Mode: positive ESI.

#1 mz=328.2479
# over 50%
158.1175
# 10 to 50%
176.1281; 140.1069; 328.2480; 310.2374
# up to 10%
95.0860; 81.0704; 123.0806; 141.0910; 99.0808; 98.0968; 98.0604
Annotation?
C18H33NO4, [M+H]+: CC(C)CC1NC(=O)CCCCCCCC(C)OC(=O)CC1O or an isomer (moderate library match). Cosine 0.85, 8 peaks. It comes off at 8.9 min.

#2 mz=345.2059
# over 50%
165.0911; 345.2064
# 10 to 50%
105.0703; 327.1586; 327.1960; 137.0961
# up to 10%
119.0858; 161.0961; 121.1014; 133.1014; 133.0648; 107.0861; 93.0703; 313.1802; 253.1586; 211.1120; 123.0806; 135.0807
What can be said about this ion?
Ion formula C21H29O4+; adduct and structure open. It comes off at 8.9 min.

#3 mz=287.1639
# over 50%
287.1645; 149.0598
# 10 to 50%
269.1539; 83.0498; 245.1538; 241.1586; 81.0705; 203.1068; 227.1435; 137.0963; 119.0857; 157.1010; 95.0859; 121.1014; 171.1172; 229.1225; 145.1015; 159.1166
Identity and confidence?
Assigned ions: 269.1539 C18H21O2+, 245.1538 C16H21O2+, 149.0598 C9H9O2+, 83.0498 C5H7O+. Ion formula C18H23O3+; adduct and structure open. It comes off at 9.2 min.

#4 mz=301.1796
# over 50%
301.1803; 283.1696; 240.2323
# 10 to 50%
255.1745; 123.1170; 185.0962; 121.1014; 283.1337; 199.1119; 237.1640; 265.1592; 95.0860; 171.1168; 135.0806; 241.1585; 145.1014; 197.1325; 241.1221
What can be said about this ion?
Peaks explained: 283.1696 C19H23O2+, 255.1745 C18H23O+. Ion formula C19H25O3+; adduct and structure open. It comes off at 9.1 min.

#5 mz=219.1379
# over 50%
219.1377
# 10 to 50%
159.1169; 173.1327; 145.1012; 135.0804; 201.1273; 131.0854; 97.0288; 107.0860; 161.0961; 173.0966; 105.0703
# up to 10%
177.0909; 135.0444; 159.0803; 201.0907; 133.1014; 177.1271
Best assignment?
Ion formula C14H19O2+; adduct and structure open. It comes off at 9.0 min.

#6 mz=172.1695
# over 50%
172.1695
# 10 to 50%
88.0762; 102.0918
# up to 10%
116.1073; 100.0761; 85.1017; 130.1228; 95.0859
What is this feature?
Likely formula C10H21NO ([M+H]+, ion C10H22NO+). It comes off at 9.0 min.
Ranked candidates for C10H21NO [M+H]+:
- Decanamide, CCCCCCCCCC(N)=O: 0.20
- other: 0.80

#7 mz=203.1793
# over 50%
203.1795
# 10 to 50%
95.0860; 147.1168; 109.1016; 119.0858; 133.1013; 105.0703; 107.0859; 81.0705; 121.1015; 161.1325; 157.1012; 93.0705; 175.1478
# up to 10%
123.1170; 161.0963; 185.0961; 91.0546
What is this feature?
Ion formula C15H23+; adduct and structure open. It comes off at 8.9 min.

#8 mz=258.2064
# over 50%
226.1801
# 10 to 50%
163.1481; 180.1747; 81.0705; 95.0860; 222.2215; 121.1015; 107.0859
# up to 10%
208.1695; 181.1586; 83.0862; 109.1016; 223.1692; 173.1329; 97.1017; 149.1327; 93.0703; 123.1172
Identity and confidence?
Likely formula C14H27NO3 ([M+H]+, ion C14H28NO3+). Likely class: Fatty Acyls. It comes off at 9.1 min.
Ranked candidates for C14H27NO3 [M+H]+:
- COC(=O)CCCCCCCCCCCC(N)=O (in silico): 0.09
- 14-amino-14-oxotetradecanoic acid, NC(=O)CCCCCCCCCCCCC(=O)O (in silico): 0.03
- other: 0.88

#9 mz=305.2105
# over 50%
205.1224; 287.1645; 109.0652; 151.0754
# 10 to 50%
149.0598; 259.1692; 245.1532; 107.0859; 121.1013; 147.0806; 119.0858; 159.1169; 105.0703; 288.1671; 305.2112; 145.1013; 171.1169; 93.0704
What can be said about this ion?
Ion formula C19H29O3+; adduct and structure open. It comes off at 9.2 min.

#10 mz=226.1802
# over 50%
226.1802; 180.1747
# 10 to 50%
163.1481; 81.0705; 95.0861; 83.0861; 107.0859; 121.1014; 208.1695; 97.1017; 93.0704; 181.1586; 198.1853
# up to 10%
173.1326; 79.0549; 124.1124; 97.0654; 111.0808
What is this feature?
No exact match. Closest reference: Brassylic acid, O=C(O)CCCCCCCCCCCC(=O)O ([M+H-H2O]+ 227.1642), shifted by -0.9840 (+HN -O). Ion formula C13H24NO2+. Probably O replaced by NH (such as acid to amide); the site is not known. Treat the relationship as a lead only. Co-elutes with scan 8, which gives this ion as a fragment: possibly formed in the source. It comes off at 9.1 min.

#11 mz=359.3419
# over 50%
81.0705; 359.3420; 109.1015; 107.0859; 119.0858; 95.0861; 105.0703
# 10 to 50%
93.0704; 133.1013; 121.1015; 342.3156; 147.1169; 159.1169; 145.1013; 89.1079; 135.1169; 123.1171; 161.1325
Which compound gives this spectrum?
Assigned ions: 119.0858 C9H11+, 109.1015 C8H13+, 107.0859 C8H11+, 81.0705 C6H9+. Likely formula C24H42N2 ([M+H]+, ion C24H43N2+). It comes off at 8.9 min.

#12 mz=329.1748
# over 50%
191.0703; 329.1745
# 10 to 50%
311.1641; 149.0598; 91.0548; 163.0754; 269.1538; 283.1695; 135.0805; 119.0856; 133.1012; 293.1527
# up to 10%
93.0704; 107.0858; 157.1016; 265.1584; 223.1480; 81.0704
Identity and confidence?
Ion formula C20H25O4+; adduct and structure open. It comes off at 9.1 min.

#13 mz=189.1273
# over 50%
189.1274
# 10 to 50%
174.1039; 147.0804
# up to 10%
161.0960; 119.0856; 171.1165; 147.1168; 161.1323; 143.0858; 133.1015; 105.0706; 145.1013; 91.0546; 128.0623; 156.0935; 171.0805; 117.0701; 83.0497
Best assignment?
Ion formula C13H17O+; adduct and structure open. It comes off at 9.0 min.

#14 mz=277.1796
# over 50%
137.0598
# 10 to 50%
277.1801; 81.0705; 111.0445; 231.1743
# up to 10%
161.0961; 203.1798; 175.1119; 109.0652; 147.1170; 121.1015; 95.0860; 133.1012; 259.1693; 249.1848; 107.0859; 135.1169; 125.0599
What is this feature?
Assigned ions: 231.1743 C16H23O+, 203.1798 C15H23+, 161.0961 C11H13O+, 137.0598 C8H9O2+, 111.0445 C6H7O2+, 81.0705 C6H9+. Ion formula C17H25O3+; adduct and structure open. It comes off at 8.9 min.

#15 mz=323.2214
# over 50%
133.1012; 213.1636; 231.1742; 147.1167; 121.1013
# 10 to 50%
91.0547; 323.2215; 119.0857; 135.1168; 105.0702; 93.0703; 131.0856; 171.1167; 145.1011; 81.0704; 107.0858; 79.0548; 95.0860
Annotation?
Ion formula C19H31O4+; adduct and structure open. It comes off at 9.2 min.

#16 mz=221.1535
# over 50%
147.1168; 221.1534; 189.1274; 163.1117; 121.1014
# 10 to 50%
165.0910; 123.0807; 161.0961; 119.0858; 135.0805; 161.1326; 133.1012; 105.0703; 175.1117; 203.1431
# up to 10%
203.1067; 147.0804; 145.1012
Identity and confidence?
Fragments: 189.1274 C13H17O+, 147.1168 C11H15+. Ion formula C14H21O2+; adduct and structure open. It comes off at 8.9 min.

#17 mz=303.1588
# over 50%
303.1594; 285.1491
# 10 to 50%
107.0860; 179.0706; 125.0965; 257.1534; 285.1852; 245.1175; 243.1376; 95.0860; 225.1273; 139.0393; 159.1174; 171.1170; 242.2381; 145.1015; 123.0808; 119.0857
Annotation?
Main product ions: 285.1491 C18H21O3+, 179.0706 C10H11O3+, 107.0860 C8H11+. Ion formula C18H23O4+; adduct and structure open. It comes off at 8.9 min.

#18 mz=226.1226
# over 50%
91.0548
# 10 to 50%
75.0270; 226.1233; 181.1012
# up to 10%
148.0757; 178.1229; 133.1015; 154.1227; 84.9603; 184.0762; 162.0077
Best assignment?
Fragments: 181.1012 C14H13+, 148.0757 C9H10NO+, 91.0548 C7H7+. Ion formula C15H16NO+; adduct and structure open. It comes off at 9.0 min.

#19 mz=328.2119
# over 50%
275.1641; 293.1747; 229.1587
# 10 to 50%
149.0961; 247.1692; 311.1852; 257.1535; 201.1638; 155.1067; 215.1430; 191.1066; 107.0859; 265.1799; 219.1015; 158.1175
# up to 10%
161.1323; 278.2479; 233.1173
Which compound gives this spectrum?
Main product ions: 293.1747 C17H25O4+, 275.1641 C17H23O3+, 229.1587 C16H21O+. Ion formula C17H30NO5+; adduct and structure open. It comes off at 9.0 min.

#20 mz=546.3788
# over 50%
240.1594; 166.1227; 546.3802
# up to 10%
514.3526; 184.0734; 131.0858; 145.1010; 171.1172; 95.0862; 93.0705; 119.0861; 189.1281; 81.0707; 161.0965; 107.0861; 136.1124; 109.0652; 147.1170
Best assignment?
Fragment formulas: 514.3526 C31H48NO5+, 240.1594 C13H22NO3+, 166.1227 C10H16NO+. Ion formula probably C32H52NO6+. It comes off at 8.9 min.

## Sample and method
Source given for the study: environmental samples
Mass spectrometer: Q Exactive
Preparation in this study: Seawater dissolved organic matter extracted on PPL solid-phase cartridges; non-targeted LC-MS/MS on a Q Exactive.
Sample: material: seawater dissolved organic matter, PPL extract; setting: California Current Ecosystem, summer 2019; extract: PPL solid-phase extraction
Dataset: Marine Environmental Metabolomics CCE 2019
